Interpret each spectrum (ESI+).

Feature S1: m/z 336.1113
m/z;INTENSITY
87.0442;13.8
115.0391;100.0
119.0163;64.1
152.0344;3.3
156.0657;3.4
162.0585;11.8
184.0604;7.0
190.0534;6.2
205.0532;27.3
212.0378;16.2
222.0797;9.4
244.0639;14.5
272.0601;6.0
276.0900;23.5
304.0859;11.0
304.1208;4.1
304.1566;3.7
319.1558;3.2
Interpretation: Likely formula C13H21NO7S ([M+H]+, ion C13H22NO7S+). Retention time: 325 s.
Assigned peaks: 87.0442: C4H7O2+; 115.0391: C5H7O3+; 119.0163: C4H7O2S+; 162.0585: C6H12NO2S+; 184.0604: C8H10NO4+; 190.0534: C7H12NO3S+; 205.0532: C8H13O4S+; 222.0797: C8H16NO4S+; 244.0639: C10H14NO4S+ loss of C3H8O3; 272.0601: C11H14NO5S+ loss of C2H8O2; 276.0900: C11H18NO5S+ loss of C2H4O2; 304.0859: C12H18NO6S+ loss of CH4O
Chance of each structure for C13H21NO7S [M+H]+: COC(=O)CCSCC(NC(=O)CCC(=O)OC)C(=O)OC (in silico), p=0.17; none of these, p=0.83

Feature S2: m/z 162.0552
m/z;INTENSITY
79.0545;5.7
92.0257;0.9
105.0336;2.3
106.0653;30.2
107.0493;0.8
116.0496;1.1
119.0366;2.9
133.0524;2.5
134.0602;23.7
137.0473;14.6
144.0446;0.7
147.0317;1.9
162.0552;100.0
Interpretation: The ion is C9H8NO2+. Retention time: 325 s.
Assigned peaks: 79.0545: C6H7+ loss of C3HNO2; 105.0336: C7H5O+ loss of C2H3NO; 106.0653: C7H8N+ loss of C2O2; 134.0602: C8H8NO+ loss of CO; 137.0473: C7H7NO2+•; 162.0552: C9H8NO2+ (precursor)

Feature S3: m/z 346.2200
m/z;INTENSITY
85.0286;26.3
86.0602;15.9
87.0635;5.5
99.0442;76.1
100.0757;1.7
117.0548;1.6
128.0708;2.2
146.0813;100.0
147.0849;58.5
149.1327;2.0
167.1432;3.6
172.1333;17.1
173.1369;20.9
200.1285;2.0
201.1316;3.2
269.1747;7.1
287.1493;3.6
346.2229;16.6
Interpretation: The ion is C15H33NNaO6+. This ion alone may not settle the call. Retention time: 329 s.
Assigned peaks: 85.0286: C4H5O2+; 86.0602: C4H8NO+; 99.0442: C5H7O2+; 146.0813: C6H12NO3+; 172.1333: C9H18NO2+; 269.1747: C15H25O4+ loss of H8NNaO2; 346.2229: C15H33NNaO6+ (precursor)

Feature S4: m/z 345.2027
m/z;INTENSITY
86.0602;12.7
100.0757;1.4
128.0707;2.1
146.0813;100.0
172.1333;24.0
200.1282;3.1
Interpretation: Likely formula C16H28N2O6 ([M+H]+, ion C16H29N2O6+). Likely class: Carboxylic acids and derivatives. Retention time: 329 s.
Assigned peaks: 86.0602: C4H8NO+; 146.0813: C6H12NO3+; 172.1333: C9H18NO2+

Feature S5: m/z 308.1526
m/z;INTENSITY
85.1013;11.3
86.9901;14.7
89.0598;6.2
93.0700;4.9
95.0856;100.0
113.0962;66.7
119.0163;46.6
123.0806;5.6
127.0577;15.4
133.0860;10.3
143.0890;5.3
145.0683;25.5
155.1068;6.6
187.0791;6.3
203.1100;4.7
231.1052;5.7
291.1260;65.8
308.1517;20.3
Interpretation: Best ion formula, uncertain: C13H26NO5S+. Retention time: 335 s.
Assigned peaks: 85.1013: C6H13+; 86.9901: C3H3OS+; 89.0598: C4H9O2+; 93.0700: C7H9+; 95.0856: C7H11+; 113.0962: C7H13O+; 119.0163: C4H7O2S+; 123.0806: C8H11O+; 127.0577: C7H11S+; 133.0860: C6H13O3+; 143.0890: C8H15S+; 145.0683: C7H13OS+; 155.1068: C9H15O2+; 187.0791: C9H15O2S+; 203.1100: C10H19O2S+; 231.1052: C11H19O3S+ loss of C2H7NO2; 291.1260: C13H23O5S+ loss of NH3; 308.1517: C13H26NO5S+ (precursor)

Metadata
Source given for the study: environmental samples
Mass spectrometer: Q Exactive
Sample: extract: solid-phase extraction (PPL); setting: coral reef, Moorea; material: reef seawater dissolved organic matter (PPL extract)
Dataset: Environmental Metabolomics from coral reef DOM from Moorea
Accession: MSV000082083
